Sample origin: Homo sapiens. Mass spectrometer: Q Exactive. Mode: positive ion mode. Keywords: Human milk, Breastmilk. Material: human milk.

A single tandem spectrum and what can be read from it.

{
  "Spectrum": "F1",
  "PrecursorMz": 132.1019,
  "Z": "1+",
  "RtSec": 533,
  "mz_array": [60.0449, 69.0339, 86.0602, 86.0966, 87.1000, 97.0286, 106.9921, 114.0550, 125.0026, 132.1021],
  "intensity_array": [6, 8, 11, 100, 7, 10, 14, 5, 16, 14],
  "label": ["C2H6NO+", "C4H5O+", "C4H8NO+", "C5H12N+", "", "", "", "", "", "precursor"]
}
Ion C6H14NO2+, likely [M+H]+ of C6H13NO2; structure open.
